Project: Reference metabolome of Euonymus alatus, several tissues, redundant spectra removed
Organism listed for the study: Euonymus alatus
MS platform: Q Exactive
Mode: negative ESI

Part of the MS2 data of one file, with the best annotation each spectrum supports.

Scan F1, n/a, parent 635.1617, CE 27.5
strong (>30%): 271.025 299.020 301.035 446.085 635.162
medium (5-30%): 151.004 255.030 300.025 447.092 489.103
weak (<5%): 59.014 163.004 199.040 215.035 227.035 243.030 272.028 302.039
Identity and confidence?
C29H31O16-; most likely C29H32O16 as [M-H]-. No structure assigned. Class: Flavonoids. Confidence 1.00.
Peak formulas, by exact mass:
- m/z 227.035 C13H7O4-
- m/z 243.030 C13H7O5-
- m/z 301.035 C15H9O7-
- m/z 446.085 C21H18O11-•
- m/z 635.162 C29H31O16- precursor

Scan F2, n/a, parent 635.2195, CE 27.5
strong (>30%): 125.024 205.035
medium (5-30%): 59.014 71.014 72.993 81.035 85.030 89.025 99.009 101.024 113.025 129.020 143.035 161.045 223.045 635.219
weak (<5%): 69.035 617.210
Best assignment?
C27H39O17-; most likely C27H40O17 as [M-H]-. No structure assigned. Confidence 0.97.
Peak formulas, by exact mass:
- m/z 59.014 C2H3O2-
- m/z 69.035 C4H5O-
- m/z 71.014 C3H3O2-
- m/z 72.993 C2HO3-
- m/z 81.035 C5H5O-
- m/z 85.030 C4H5O2-
- m/z 89.025 C3H5O3-
- m/z 99.009 C4H3O3-
- m/z 101.024 C4H5O3-
- m/z 113.025 C5H5O3-
- m/z 125.024 C6H5O3-
- m/z 129.020 C5H5O4-
- m/z 143.035 C6H7O4-
- m/z 161.045 C6H9O5-
- m/z 205.035 C7H9O7-
- m/z 617.210 C27H37O16- (loss of H2O)
- m/z 635.219 C27H39O17- precursor

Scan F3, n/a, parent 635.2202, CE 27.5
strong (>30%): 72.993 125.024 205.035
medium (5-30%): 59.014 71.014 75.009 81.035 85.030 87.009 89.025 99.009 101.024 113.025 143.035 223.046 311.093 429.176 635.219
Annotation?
Ion formula C27H39O17-; adduct and structure open. Confidence 0.99.
Peak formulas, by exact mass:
- m/z 59.014 C2H3O2-
- m/z 71.014 C3H3O2-
- m/z 72.993 C2HO3-
- m/z 75.009 C2H3O3-
- m/z 81.035 C5H5O-
- m/z 85.030 C4H5O2-
- m/z 87.009 C3H3O3-
- m/z 89.025 C3H5O3-
- m/z 99.009 C4H3O3-
- m/z 101.024 C4H5O3-
- m/z 113.025 C5H5O3-
- m/z 125.024 C6H5O3-
- m/z 143.035 C6H7O4-
- m/z 205.035 C7H9O7-
- m/z 223.046 C7H11O8-
- m/z 311.093 C18H15O5-
- m/z 635.219 C27H39O17- precursor

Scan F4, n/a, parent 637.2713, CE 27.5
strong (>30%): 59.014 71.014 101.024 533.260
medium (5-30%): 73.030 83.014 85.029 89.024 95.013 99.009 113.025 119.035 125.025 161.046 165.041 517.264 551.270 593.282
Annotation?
Ion formula C28H45O16-; adduct and structure open. Confidence 0.97.
Peak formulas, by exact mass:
- m/z 59.014 C2H3O2-
- m/z 71.014 C3H3O2-
- m/z 73.030 C3H5O2-
- m/z 83.014 C4H3O2-
- m/z 85.029 C4H5O2-
- m/z 89.024 C3H5O3-
- m/z 95.013 C5H3O2-
- m/z 99.009 C4H3O3-
- m/z 101.024 C4H5O3-
- m/z 113.025 C5H5O3-
- m/z 119.035 C4H7O4-
- m/z 125.025 C6H5O3-
- m/z 161.046 C6H9O5-
- m/z 165.041 C5H9O6-
- m/z 533.260 C25H41O12-
- m/z 593.282 C27H45O14- (loss of CO2)

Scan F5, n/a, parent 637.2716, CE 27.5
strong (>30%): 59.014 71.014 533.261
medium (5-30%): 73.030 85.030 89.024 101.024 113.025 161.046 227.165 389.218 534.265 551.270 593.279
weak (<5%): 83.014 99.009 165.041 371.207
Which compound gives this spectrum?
Ion formula C28H45O16-; adduct and structure open. Confidence 0.97.
Peak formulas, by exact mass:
- m/z 59.014 C2H3O2-
- m/z 71.014 C3H3O2-
- m/z 73.030 C3H5O2-
- m/z 83.014 C4H3O2-
- m/z 85.030 C4H5O2-
- m/z 89.024 C3H5O3-
- m/z 101.024 C4H5O3-
- m/z 113.025 C5H5O3-
- m/z 161.046 C6H9O5-
- m/z 227.165 C13H23O3-
- m/z 371.207 C19H31O7-
- m/z 389.218 C19H33O8-
- m/z 533.261 C25H41O12-

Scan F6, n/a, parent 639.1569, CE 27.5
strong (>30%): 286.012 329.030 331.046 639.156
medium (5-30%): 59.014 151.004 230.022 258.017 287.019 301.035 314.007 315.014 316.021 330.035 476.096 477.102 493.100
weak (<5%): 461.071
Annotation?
C28H31O17-; most likely C28H32O17 as [M-H]-. No structure assigned. Class: Flavonoids. Confidence 0.99.
Peak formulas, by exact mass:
- m/z 59.014 C2H3O2-
- m/z 329.030 C16H9O8-
- m/z 331.046 C16H11O8-
- m/z 493.100 C22H21O13-
- m/z 639.156 C28H31O17- precursor

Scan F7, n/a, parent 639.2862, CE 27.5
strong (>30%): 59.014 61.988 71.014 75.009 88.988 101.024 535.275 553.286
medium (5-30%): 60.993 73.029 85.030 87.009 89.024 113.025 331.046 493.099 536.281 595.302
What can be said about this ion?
Ion formula C28H47O16-; adduct and structure open. Confidence 0.94.
Peak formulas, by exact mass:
- m/z 59.014 C2H3O2-
- m/z 60.993 CHO3-
- m/z 71.014 C3H3O2-
- m/z 73.029 C3H5O2-
- m/z 75.009 C2H3O3-
- m/z 85.030 C4H5O2-
- m/z 87.009 C3H3O3-
- m/z 88.988 C2HO4-
- m/z 89.024 C3H5O3-
- m/z 101.024 C4H5O3-
- m/z 113.025 C5H5O3-
- m/z 331.046 C16H11O8-
- m/z 553.286 C25H45O13- (loss of C3H2O3)

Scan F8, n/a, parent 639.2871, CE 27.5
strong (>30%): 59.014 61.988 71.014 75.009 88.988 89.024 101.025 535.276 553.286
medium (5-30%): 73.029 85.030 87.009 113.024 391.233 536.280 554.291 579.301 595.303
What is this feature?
Ion formula C28H47O16-; adduct and structure open. Confidence 0.94.
Peak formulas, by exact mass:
- m/z 59.014 C2H3O2-
- m/z 71.014 C3H3O2-
- m/z 73.029 C3H5O2-
- m/z 75.009 C2H3O3-
- m/z 85.030 C4H5O2-
- m/z 87.009 C3H3O3-
- m/z 88.988 C2HO4-
- m/z 89.024 C3H5O3-
- m/z 101.025 C4H5O3-
- m/z 113.024 C5H5O3-
- m/z 391.233 C19H35O8-
- m/z 535.276 C25H43O12-
- m/z 553.286 C25H45O13- (loss of C3H2O3)

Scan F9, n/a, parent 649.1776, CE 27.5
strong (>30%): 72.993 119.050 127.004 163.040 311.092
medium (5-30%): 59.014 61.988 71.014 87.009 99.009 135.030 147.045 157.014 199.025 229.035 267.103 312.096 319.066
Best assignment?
Ion formula C30H33O16-; adduct and structure open. Confidence 0.95.
Peak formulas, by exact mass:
- m/z 59.014 C2H3O2-
- m/z 71.014 C3H3O2-
- m/z 72.993 C2HO3-
- m/z 87.009 C3H3O3-
- m/z 99.009 C4H3O3-
- m/z 119.050 C8H7O-
- m/z 127.004 C5H3O4-
- m/z 135.030 C4H7O5-
- m/z 147.045 C9H7O2-
- m/z 157.014 C6H5O5-
- m/z 163.040 C9H7O3-
- m/z 199.025 C8H7O6-
- m/z 267.103 C17H15O3-
- m/z 311.092 C18H15O5-

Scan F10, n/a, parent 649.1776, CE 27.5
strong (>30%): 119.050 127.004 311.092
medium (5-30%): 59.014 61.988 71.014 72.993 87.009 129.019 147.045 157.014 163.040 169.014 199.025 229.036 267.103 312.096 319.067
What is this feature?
Ion formula C30H33O16-; adduct and structure open. Confidence 0.95.
Peak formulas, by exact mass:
- m/z 59.014 C2H3O2-
- m/z 71.014 C3H3O2-
- m/z 72.993 C2HO3-
- m/z 87.009 C3H3O3-
- m/z 119.050 C8H7O-
- m/z 127.004 C5H3O4-
- m/z 129.019 C5H5O4-
- m/z 147.045 C9H7O2-
- m/z 157.014 C6H5O5-
- m/z 163.040 C9H7O3-
- m/z 169.014 C7H5O5-
- m/z 199.025 C8H7O6-
- m/z 229.036 C9H9O7-
- m/z 267.103 C17H15O3-
- m/z 311.092 C18H15O5-
- m/z 319.067 C12H15O10-

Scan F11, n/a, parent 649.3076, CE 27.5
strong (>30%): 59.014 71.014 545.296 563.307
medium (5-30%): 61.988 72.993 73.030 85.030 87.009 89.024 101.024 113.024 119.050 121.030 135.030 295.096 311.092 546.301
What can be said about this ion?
Ion formula C30H49O15-; adduct and structure open. Confidence 0.95.
Peak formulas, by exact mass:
- m/z 59.014 C2H3O2-
- m/z 71.014 C3H3O2-
- m/z 72.993 C2HO3-
- m/z 73.030 C3H5O2-
- m/z 85.030 C4H5O2-
- m/z 87.009 C3H3O3-
- m/z 89.024 C3H5O3-
- m/z 101.024 C4H5O3-
- m/z 113.024 C5H5O3-
- m/z 119.050 C8H7O-
- m/z 121.030 C7H5O2-
- m/z 135.030 C4H7O5-
- m/z 311.092 C18H15O5-
- m/z 563.307 C27H47O12- (loss of C3H2O3)

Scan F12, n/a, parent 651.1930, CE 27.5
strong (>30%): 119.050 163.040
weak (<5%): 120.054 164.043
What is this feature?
Ion formula C30H35O16-; adduct and structure open. Confidence 1.00.
Peak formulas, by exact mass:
- m/z 119.050 C8H7O-
- m/z 163.040 C9H7O3-
Possible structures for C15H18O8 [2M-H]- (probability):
- O=C(O)C=Cc1ccccc1OC1OC(CO)C(O)C(O)C1O 0.30
- O=C(O)C=Cc1ccc(OC2OC(CO)C(O)C(O)C2O)cc1 0.12
- other 0.58
